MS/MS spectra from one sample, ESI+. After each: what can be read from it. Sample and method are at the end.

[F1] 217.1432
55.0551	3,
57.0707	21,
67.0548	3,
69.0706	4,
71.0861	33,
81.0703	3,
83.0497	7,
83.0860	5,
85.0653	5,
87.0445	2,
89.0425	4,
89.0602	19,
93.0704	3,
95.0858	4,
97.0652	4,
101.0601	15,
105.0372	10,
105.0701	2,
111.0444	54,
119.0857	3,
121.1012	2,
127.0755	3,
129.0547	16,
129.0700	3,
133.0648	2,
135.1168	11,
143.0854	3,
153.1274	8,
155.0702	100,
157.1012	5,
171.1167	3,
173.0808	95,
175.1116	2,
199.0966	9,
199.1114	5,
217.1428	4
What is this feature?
Ion C11H21O4+, likely [M+H]+ of C11H20O4; structure open. Retention time: 555 s.
Annotated peaks: m/z 57.0707 C4H9+; m/z 71.0861 C5H11+; m/z 83.0497 C5H7O+; m/z 83.0860 C6H11+; m/z 85.0653 C5H9O+; m/z 89.0602 C4H9O2+; m/z 101.0601 C5H9O2+; m/z 111.0444 C6H7O2+; m/z 129.0547 C6H9O3+; m/z 135.1168 C10H15+; m/z 153.1274 C10H17O+; m/z 155.0702 C8H11O3+; m/z 173.0808 C8H13O4+; m/z 217.1428 precursor

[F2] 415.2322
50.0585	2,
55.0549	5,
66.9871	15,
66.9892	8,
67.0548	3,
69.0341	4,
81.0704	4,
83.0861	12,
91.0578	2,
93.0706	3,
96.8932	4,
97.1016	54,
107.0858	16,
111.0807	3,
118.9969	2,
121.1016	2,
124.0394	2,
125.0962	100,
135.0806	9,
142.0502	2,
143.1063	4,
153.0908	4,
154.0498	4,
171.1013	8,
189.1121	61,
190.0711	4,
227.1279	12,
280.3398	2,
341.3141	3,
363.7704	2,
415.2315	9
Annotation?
The ion is C21H35O8+. Retention time: 559 s.
Annotated peaks: m/z 55.0549 C4H7+; m/z 69.0341 C4H5O+; m/z 83.0861 C6H11+; m/z 97.1016 C7H13+; m/z 107.0858 C8H11+; m/z 125.0962 C8H13O+; m/z 135.0806 C9H11O+; m/z 143.1063 C8H15O2+; m/z 153.0908 C9H13O2+; m/z 171.1013 C9H15O3+; m/z 189.1121 C9H17O4+; m/z 227.1279 C12H19O4+; m/z 415.2315 precursor

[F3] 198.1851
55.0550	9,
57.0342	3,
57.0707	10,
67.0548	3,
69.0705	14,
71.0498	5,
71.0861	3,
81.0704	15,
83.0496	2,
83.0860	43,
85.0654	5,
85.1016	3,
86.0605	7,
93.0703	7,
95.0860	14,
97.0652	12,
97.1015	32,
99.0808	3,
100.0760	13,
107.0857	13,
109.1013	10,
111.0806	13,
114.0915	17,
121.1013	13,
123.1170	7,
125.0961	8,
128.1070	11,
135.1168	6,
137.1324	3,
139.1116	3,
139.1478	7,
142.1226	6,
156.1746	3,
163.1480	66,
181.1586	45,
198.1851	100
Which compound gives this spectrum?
The ion is C12H24NO+. Retention time: 565 s.
Annotated peaks: m/z 55.0550 C4H7+; m/z 57.0342 C3H5O+; m/z 57.0707 C4H9+; m/z 67.0548 C5H7+; m/z 69.0705 C5H9+; m/z 71.0498 C4H7O+; m/z 71.0861 C5H11+; m/z 81.0704 C6H9+; m/z 83.0860 C6H11+; m/z 85.0654 C5H9O+; m/z 86.0605 C4H8NO+; m/z 93.0703 C7H9+; m/z 95.0860 C7H11+; m/z 97.0652 C6H9O+; m/z 97.1015 C7H13+; m/z 99.0808 C6H11O+; m/z 100.0760 C5H10NO+; m/z 107.0857 C8H11+; m/z 109.1013 C8H13+; m/z 111.0806 C7H11O+; m/z 114.0915 C6H12NO+; m/z 121.1013 C9H13+; m/z 123.1170 C9H15+; m/z 125.0961 C8H13O+; m/z 128.1070 C7H14NO+; m/z 135.1168 C10H15+; m/z 137.1324 C10H17+; m/z 139.1116 C9H15O+; m/z 139.1478 C10H19+; m/z 142.1226 C8H16NO+; m/z 156.1746 C10H22N+; m/z 163.1480 C12H19+; m/z 181.1586 C12H21O+; m/z 198.1851 precursor

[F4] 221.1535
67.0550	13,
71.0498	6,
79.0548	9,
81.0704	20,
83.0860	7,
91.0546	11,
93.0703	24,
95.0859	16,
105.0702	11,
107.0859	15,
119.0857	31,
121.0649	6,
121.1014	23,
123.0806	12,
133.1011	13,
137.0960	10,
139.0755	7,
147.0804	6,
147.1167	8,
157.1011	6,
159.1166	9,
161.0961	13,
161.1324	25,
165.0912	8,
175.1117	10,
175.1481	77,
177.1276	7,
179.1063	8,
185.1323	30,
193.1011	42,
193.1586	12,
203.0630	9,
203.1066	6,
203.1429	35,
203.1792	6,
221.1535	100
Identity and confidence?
The ion is C14H21O2+. Retention time: 562 s.
Annotated peaks: m/z 67.0550 C5H7+; m/z 71.0498 C4H7O+; m/z 79.0548 C6H7+; m/z 81.0704 C6H9+; m/z 83.0860 C6H11+; m/z 91.0546 C7H7+; m/z 93.0703 C7H9+; m/z 95.0859 C7H11+; m/z 105.0702 C8H9+; m/z 107.0859 C8H11+; m/z 119.0857 C9H11+; m/z 121.0649 C8H9O+; m/z 121.1014 C9H13+; m/z 123.0806 C8H11O+; m/z 133.1011 C10H13+; m/z 137.0960 C9H13O+; m/z 139.0755 C8H11O2+; m/z 147.0804 C10H11O+; m/z 147.1167 C11H15+; m/z 157.1011 C12H13+; m/z 159.1166 C12H15+; m/z 161.0961 C11H13O+; m/z 161.1324 C12H17+; m/z 165.0912 C10H13O2+; m/z 175.1117 C12H15O+; m/z 175.1481 C13H19+; m/z 177.1276 C12H17O+; m/z 179.1063 C11H15O2+; m/z 185.1323 C14H17+; m/z 193.1586 C13H21O+; m/z 203.1429 C14H19O+; m/z 221.1535 precursor

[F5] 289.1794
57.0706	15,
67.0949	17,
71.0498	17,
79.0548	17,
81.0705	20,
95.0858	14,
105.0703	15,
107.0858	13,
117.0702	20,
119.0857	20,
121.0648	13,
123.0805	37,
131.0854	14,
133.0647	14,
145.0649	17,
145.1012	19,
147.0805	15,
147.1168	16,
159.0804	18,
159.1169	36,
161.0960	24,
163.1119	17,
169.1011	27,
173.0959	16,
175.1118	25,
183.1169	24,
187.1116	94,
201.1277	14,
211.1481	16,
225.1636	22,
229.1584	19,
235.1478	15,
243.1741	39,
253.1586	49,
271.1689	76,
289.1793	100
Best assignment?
The ion is C18H25O3+. Retention time: 558 s.
Annotated peaks: m/z 57.0706 C4H9+; m/z 71.0498 C4H7O+; m/z 79.0548 C6H7+; m/z 81.0705 C6H9+; m/z 95.0858 C7H11+; m/z 105.0703 C8H9+; m/z 107.0858 C8H11+; m/z 117.0702 C9H9+; m/z 119.0857 C9H11+; m/z 121.0648 C8H9O+; m/z 123.0805 C8H11O+; m/z 131.0854 C10H11+; m/z 133.0647 C9H9O+; m/z 145.0649 C10H9O+; m/z 145.1012 C11H13+; m/z 147.0805 C10H11O+; m/z 147.1168 C11H15+; m/z 159.0804 C11H11O+; m/z 159.1169 C12H15+; m/z 161.0960 C11H13O+; m/z 163.1119 C11H15O+; m/z 169.1011 C13H13+; m/z 173.0959 C12H13O+; m/z 175.1118 C12H15O+; m/z 183.1169 C14H15+; m/z 187.1116 C13H15O+; m/z 201.1277 C14H17O+; m/z 211.1481 C16H19+; m/z 225.1636 C17H21+; m/z 229.1584 C16H21O+; m/z 235.1478 C18H19+; m/z 243.1741 C17H23O+; m/z 253.1586 C18H21O+; m/z 271.1689 C18H23O2+; m/z 289.1793 precursor

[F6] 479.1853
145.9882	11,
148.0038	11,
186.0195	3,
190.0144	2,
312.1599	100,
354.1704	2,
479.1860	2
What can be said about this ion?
Not annotated. Retention time: 562 s.

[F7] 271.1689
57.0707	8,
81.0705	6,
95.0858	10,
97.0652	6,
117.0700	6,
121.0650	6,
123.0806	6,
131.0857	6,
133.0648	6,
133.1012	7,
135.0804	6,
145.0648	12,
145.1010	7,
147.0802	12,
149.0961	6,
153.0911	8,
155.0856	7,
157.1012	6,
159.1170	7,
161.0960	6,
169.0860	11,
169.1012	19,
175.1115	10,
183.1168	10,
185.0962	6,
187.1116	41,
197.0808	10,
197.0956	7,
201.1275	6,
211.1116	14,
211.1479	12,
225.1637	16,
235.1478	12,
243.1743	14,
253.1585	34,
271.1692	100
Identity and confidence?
The ion is C18H23O2+. Retention time: 565 s.
Annotated peaks: m/z 57.0707 C4H9+; m/z 81.0705 C6H9+; m/z 95.0858 C7H11+; m/z 97.0652 C6H9O+; m/z 117.0700 C9H9+; m/z 121.0650 C8H9O+; m/z 123.0806 C8H11O+; m/z 131.0857 C10H11+; m/z 133.0648 C9H9O+; m/z 133.1012 C10H13+; m/z 135.0804 C9H11O+; m/z 145.0648 C10H9O+; m/z 145.1010 C11H13+; m/z 147.0802 C10H11O+; m/z 149.0961 C10H13O+; m/z 153.0911 C9H13O2+; m/z 155.0856 C12H11+; m/z 157.1012 C12H13+; m/z 159.1170 C12H15+; m/z 161.0960 C11H13O+; m/z 169.1012 C13H13+; m/z 175.1115 C12H15O+; m/z 183.1168 C14H15+; m/z 185.0962 C13H13O+; m/z 187.1116 C13H15O+; m/z 197.0956 C14H13O+; m/z 201.1275 C14H17O+; m/z 211.1116 C15H15O+; m/z 211.1479 C16H19+; m/z 225.1637 C17H21+; m/z 235.1478 C18H19+; m/z 243.1743 C17H23O+; m/z 253.1585 C18H21O+; m/z 271.1692 precursor

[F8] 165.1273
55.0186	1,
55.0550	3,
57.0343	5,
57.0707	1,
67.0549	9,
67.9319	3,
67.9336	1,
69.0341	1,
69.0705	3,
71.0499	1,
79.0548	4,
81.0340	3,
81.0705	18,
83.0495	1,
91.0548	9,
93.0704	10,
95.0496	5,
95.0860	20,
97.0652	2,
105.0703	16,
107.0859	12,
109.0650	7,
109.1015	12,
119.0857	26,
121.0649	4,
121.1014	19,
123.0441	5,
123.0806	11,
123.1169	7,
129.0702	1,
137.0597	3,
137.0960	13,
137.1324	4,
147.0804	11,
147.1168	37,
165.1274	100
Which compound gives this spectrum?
The ion is C11H17O+. Likely class: Organooxygen compounds. Retention time: 538 s.
Annotated peaks: m/z 55.0550 C4H7+; m/z 57.0343 C3H5O+; m/z 67.0549 C5H7+; m/z 69.0705 C5H9+; m/z 79.0548 C6H7+; m/z 81.0340 C5H5O+; m/z 81.0705 C6H9+; m/z 91.0548 C7H7+; m/z 93.0704 C7H9+; m/z 95.0496 C6H7O+; m/z 95.0860 C7H11+; m/z 97.0652 C6H9O+; m/z 105.0703 C8H9+; m/z 107.0859 C8H11+; m/z 109.0650 C7H9O+; m/z 109.1015 C8H13+; m/z 119.0857 C9H11+; m/z 121.0649 C8H9O+; m/z 121.1014 C9H13+; m/z 123.0806 C8H11O+; m/z 123.1169 C9H15+; m/z 137.0960 C9H13O+; m/z 137.1324 C10H17+; m/z 147.1168 C11H15+; m/z 165.1274 precursor

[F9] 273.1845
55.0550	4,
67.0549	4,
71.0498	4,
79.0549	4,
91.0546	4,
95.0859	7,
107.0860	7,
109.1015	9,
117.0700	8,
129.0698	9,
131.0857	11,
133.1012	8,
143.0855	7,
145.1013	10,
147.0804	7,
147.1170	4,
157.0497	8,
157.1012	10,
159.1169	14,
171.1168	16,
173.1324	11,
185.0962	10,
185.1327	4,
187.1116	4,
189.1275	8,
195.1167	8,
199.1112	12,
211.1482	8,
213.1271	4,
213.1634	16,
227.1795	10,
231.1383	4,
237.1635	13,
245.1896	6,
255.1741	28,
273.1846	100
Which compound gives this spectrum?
The ion is C18H25O2+. Retention time: 535 s.
Annotated peaks: m/z 55.0550 C4H7+; m/z 67.0549 C5H7+; m/z 71.0498 C4H7O+; m/z 79.0549 C6H7+; m/z 91.0546 C7H7+; m/z 95.0859 C7H11+; m/z 107.0860 C8H11+; m/z 109.1015 C8H13+; m/z 117.0700 C9H9+; m/z 129.0698 C10H9+; m/z 131.0857 C10H11+; m/z 133.1012 C10H13+; m/z 143.0855 C11H11+; m/z 145.1013 C11H13+; m/z 147.0804 C10H11O+; m/z 147.1170 C11H15+; m/z 157.1012 C12H13+; m/z 159.1169 C12H15+; m/z 171.1168 C13H15+; m/z 173.1324 C13H17+; m/z 185.0962 C13H13O+; m/z 185.1327 C14H17+; m/z 187.1116 C13H15O+; m/z 189.1275 C13H17O+; m/z 195.1167 C15H15+; m/z 199.1112 C14H15O+; m/z 211.1482 C16H19+; m/z 213.1271 C15H17O+; m/z 213.1634 C16H21+; m/z 227.1795 C17H23+; m/z 231.1383 C15H19O2+; m/z 237.1635 C18H21+; m/z 245.1896 C17H25O+; m/z 255.1741 C18H23O+; m/z 273.1846 precursor

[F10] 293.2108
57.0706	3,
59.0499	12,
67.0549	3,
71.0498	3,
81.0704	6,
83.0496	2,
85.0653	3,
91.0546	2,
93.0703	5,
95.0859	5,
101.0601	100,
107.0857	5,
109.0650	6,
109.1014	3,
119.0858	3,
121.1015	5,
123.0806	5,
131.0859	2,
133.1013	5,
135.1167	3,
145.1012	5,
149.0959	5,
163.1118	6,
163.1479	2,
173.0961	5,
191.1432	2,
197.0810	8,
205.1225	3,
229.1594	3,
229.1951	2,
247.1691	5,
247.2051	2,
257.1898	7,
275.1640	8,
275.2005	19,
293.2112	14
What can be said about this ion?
The ion is C18H29O3+. Retention time: 539 s.
Annotated peaks: m/z 59.0499 C3H7O+; m/z 81.0704 C6H9+; m/z 93.0703 C7H9+; m/z 95.0859 C7H11+; m/z 101.0601 C5H9O2+; m/z 107.0857 C8H11+; m/z 109.0650 C7H9O+; m/z 121.1015 C9H13+; m/z 123.0806 C8H11O+; m/z 133.1013 C10H13+; m/z 145.1012 C11H13+; m/z 149.0959 C10H13O+; m/z 163.1118 C11H15O+; m/z 247.1691 C16H23O2+; m/z 257.1898 C18H25O+; m/z 275.2005 C18H27O2+; m/z 293.2112 precursor

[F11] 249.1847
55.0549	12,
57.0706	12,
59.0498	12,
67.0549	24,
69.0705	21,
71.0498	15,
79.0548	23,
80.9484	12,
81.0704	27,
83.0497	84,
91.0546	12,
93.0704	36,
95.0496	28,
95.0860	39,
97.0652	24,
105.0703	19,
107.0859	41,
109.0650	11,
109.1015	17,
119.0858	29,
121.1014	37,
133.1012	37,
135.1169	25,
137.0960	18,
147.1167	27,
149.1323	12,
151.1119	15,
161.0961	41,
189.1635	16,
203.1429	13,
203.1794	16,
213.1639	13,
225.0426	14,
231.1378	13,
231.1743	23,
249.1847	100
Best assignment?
The ion is C16H25O2+. Retention time: 545 s.
Annotated peaks: m/z 55.0549 C4H7+; m/z 57.0706 C4H9+; m/z 59.0498 C3H7O+; m/z 67.0549 C5H7+; m/z 69.0705 C5H9+; m/z 71.0498 C4H7O+; m/z 79.0548 C6H7+; m/z 81.0704 C6H9+; m/z 83.0497 C5H7O+; m/z 91.0546 C7H7+; m/z 93.0704 C7H9+; m/z 95.0496 C6H7O+; m/z 95.0860 C7H11+; m/z 97.0652 C6H9O+; m/z 105.0703 C8H9+; m/z 107.0859 C8H11+; m/z 109.0650 C7H9O+; m/z 109.1015 C8H13+; m/z 119.0858 C9H11+; m/z 121.1014 C9H13+; m/z 133.1012 C10H13+; m/z 135.1169 C10H15+; m/z 137.0960 C9H13O+; m/z 147.1167 C11H15+; m/z 149.1323 C11H17+; m/z 151.1119 C10H15O+; m/z 161.0961 C11H13O+; m/z 189.1635 C14H21+; m/z 203.1429 C14H19O+; m/z 203.1794 C15H23+; m/z 213.1639 C16H21+; m/z 231.1743 C16H23O+; m/z 249.1847 precursor

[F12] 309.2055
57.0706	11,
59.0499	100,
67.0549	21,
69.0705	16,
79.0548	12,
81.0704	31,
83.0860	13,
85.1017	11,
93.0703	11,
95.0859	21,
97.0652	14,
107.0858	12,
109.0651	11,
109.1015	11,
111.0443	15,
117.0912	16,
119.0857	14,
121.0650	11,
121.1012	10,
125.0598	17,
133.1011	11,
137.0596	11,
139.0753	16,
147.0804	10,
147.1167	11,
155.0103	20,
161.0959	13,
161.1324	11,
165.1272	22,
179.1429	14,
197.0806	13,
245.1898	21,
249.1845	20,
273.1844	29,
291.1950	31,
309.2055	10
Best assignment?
The ion is C18H29O4+. Retention time: 555 s.
Annotated peaks: m/z 57.0706 C4H9+; m/z 59.0499 C3H7O+; m/z 67.0549 C5H7+; m/z 69.0705 C5H9+; m/z 79.0548 C6H7+; m/z 81.0704 C6H9+; m/z 83.0860 C6H11+; m/z 85.1017 C6H13+; m/z 93.0703 C7H9+; m/z 95.0859 C7H11+; m/z 97.0652 C6H9O+; m/z 107.0858 C8H11+; m/z 109.0651 C7H9O+; m/z 109.1015 C8H13+; m/z 111.0443 C6H7O2+; m/z 117.0912 C6H13O2+; m/z 119.0857 C9H11+; m/z 121.0650 C8H9O+; m/z 121.1012 C9H13+; m/z 125.0598 C7H9O2+; m/z 133.1011 C10H13+; m/z 137.0596 C8H9O2+; m/z 139.0753 C8H11O2+; m/z 147.0804 C10H11O+; m/z 147.1167 C11H15+; m/z 161.0959 C11H13O+; m/z 161.1324 C12H17+; m/z 165.1272 C11H17O+; m/z 179.1429 C12H19O+; m/z 197.0806 C10H13O4+; m/z 245.1898 C17H25O+; m/z 249.1845 C16H25O2+; m/z 309.2055 precursor

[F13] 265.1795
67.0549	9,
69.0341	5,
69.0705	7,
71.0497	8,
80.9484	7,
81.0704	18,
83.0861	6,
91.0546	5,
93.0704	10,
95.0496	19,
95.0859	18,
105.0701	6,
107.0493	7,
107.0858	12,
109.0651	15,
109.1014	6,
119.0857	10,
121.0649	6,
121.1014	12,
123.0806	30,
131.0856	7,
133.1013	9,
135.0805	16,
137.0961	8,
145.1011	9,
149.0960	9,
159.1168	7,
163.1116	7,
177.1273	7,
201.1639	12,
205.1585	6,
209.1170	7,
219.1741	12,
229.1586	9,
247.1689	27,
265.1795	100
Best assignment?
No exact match. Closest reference: FA 18:2;O3 ([M+H-2H2O]+ 293.2111), shifted by -28.0313 (-C2H4). That gives C16H25O3+. Treat the relationship as a lead only. Retention time: 561 s.
Annotated peaks: m/z 67.0549 C5H7+; m/z 69.0341 C4H5O+; m/z 69.0705 C5H9+; m/z 81.0704 C6H9+; m/z 83.0861 C6H11+; m/z 91.0546 C7H7+; m/z 93.0704 C7H9+; m/z 95.0496 C6H7O+; m/z 95.0859 C7H11+; m/z 105.0701 C8H9+; m/z 107.0493 C7H7O+; m/z 107.0858 C8H11+; m/z 109.0651 C7H9O+; m/z 109.1014 C8H13+; m/z 119.0857 C9H11+; m/z 121.0649 C8H9O+; m/z 121.1014 C9H13+; m/z 123.0806 C8H11O+; m/z 131.0856 C10H11+; m/z 133.1013 C10H13+; m/z 135.0805 C9H11O+; m/z 137.0961 C9H13O+; m/z 145.1011 C11H13+; m/z 149.0960 C10H13O+; m/z 159.1168 C12H15+; m/z 163.1116 C11H15O+; m/z 201.1639 C15H21+; m/z 219.1741 C15H23O+; m/z 229.1586 C16H21O+; m/z 247.1689 C16H23O2+; m/z 265.1795 precursor

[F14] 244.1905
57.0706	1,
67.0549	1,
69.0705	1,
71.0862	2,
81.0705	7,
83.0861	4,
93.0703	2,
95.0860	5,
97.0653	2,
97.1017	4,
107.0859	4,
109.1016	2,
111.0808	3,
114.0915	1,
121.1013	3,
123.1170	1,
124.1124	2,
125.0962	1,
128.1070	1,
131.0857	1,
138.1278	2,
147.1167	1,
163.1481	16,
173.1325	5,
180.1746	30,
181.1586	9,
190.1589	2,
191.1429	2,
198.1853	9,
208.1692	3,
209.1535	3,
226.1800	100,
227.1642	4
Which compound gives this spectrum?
Ion C13H26NO3+, likely [M+H]+ of C13H25NO3; structure open. Retention time: 562 s.
Annotated peaks: m/z 81.0705 C6H9+; m/z 83.0861 C6H11+; m/z 95.0860 C7H11+; m/z 107.0859 C8H11+; m/z 163.1481 C12H19+; m/z 173.1325 C13H17+; m/z 180.1746 C12H22N+; m/z 181.1586 C12H21O+; m/z 198.1853 C12H24NO+; m/z 226.1800 C13H24NO2+
Candidates for C13H25NO3 [M+H]+, with the chance of each: 0.21 13-amino-13-oxotridecanoic acid, NC(=O)CCCCCCCCCCCC(=O)O (in silico); 0.79 other

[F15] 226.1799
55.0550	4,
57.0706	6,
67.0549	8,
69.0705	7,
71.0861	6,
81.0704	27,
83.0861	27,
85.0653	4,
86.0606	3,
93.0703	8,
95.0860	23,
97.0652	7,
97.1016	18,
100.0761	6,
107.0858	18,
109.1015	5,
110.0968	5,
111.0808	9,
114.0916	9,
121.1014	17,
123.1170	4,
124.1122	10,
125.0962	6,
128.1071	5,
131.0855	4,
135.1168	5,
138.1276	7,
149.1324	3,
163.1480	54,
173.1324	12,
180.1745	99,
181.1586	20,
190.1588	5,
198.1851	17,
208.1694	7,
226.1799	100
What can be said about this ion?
The ion is C13H24NO2+. Retention time: 562 s.
Annotated peaks: m/z 57.0706 C4H9+; m/z 67.0549 C5H7+; m/z 69.0705 C5H9+; m/z 71.0861 C5H11+; m/z 81.0704 C6H9+; m/z 83.0861 C6H11+; m/z 93.0703 C7H9+; m/z 95.0860 C7H11+; m/z 97.0652 C6H9O+; m/z 97.1016 C7H13+; m/z 100.0761 C5H10NO+; m/z 107.0858 C8H11+; m/z 109.1015 C8H13+; m/z 110.0968 C7H12N+; m/z 111.0808 C7H11O+; m/z 114.0916 C6H12NO+; m/z 121.1014 C9H13+; m/z 123.1170 C9H15+; m/z 124.1122 C8H14N+; m/z 125.0962 C8H13O+; m/z 128.1071 C7H14NO+; m/z 135.1168 C10H15+; m/z 138.1276 C9H16N+; m/z 163.1480 C12H19+; m/z 173.1324 C13H17+; m/z 180.1745 C12H22N+; m/z 181.1586 C12H21O+; m/z 190.1588 C13H20N+; m/z 198.1851 C12H24NO+; m/z 208.1694 C13H22NO+; m/z 226.1799 precursor

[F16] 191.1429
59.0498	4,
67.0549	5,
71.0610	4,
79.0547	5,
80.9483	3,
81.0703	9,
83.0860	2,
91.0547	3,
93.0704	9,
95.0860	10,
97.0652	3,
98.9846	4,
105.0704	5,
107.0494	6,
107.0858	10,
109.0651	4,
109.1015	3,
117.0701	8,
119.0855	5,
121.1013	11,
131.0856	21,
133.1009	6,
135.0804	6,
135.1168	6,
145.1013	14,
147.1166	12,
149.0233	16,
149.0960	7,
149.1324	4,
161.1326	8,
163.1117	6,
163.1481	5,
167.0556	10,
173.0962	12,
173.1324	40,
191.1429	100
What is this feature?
The ion is C13H19O+. Retention time: 552 s.
Annotated peaks: m/z 59.0498 C3H7O+; m/z 67.0549 C5H7+; m/z 79.0547 C6H7+; m/z 81.0703 C6H9+; m/z 83.0860 C6H11+; m/z 91.0547 C7H7+; m/z 93.0704 C7H9+; m/z 95.0860 C7H11+; m/z 97.0652 C6H9O+; m/z 105.0704 C8H9+; m/z 107.0494 C7H7O+; m/z 107.0858 C8H11+; m/z 109.0651 C7H9O+; m/z 109.1015 C8H13+; m/z 117.0701 C9H9+; m/z 119.0855 C9H11+; m/z 121.1013 C9H13+; m/z 131.0856 C10H11+; m/z 133.1009 C10H13+; m/z 135.0804 C9H11O+; m/z 135.1168 C10H15+; m/z 145.1013 C11H13+; m/z 147.1166 C11H15+; m/z 149.0960 C10H13O+; m/z 149.1324 C11H17+; m/z 161.1326 C12H17+; m/z 163.1117 C11H15O+; m/z 163.1481 C12H19+; m/z 173.1324 C13H17+; m/z 191.1429 precursor

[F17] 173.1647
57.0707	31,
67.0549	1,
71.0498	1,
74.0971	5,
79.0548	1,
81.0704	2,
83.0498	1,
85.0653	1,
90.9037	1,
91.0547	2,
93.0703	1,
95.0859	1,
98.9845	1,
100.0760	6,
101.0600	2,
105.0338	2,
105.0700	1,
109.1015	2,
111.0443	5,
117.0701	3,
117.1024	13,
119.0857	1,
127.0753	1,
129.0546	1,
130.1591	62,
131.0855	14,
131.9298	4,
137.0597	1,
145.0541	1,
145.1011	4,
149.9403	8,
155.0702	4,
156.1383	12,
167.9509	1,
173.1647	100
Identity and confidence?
Ion C9H21N2O+, likely [M+H]+ of C9H20N2O; structure open. Retention time: 552 s.
Annotated peaks: m/z 57.0707 C4H9+; m/z 74.0971 C4H12N+; m/z 100.0760 C5H10NO+; m/z 117.1024 C5H13N2O+; m/z 130.1591 C8H20N+; m/z 156.1383 C9H18NO+; m/z 173.1647 precursor
Candidates for C9H20N2O [M+H]+, with the chance of each: 0.26 1,1-dibutylurea, CCCCN(CCCC)C(N)=O; 0.74 other

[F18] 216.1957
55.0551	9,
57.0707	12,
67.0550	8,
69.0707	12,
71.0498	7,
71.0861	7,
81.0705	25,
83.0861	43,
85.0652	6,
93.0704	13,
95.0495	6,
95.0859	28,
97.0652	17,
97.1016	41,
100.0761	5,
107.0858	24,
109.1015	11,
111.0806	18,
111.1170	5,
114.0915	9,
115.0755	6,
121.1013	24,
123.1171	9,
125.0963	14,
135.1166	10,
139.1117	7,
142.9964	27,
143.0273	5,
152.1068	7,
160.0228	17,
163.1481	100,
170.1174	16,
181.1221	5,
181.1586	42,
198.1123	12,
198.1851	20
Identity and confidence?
The ion is C12H26NO2+. Retention time: 539 s.
Annotated peaks: m/z 55.0551 C4H7+; m/z 57.0707 C4H9+; m/z 67.0550 C5H7+; m/z 69.0707 C5H9+; m/z 71.0498 C4H7O+; m/z 71.0861 C5H11+; m/z 81.0705 C6H9+; m/z 83.0861 C6H11+; m/z 85.0652 C5H9O+; m/z 93.0704 C7H9+; m/z 95.0495 C6H7O+; m/z 95.0859 C7H11+; m/z 97.0652 C6H9O+; m/z 97.1016 C7H13+; m/z 100.0761 C5H10NO+; m/z 107.0858 C8H11+; m/z 109.1015 C8H13+; m/z 111.0806 C7H11O+; m/z 111.1170 C8H15+; m/z 114.0915 C6H12NO+; m/z 115.0755 C6H11O2+; m/z 121.1013 C9H13+; m/z 123.1171 C9H15+; m/z 135.1166 C10H15+; m/z 139.1117 C9H15O+; m/z 163.1481 C12H19+; m/z 181.1586 C12H21O+; m/z 198.1851 C12H24NO+

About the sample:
Species named by the depositors: Bathymodiolus antarcticus|1684310
Acquired on: Q Exactive
Preparation in this study: Gill filament tissue extracts analysed by UPLC-MS/MS on a Q Exactive.
Run details: material: gill filament
Title: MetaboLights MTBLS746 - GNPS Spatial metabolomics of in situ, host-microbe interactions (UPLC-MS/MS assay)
Keywords: GNPS Metabolomics MetaboLights
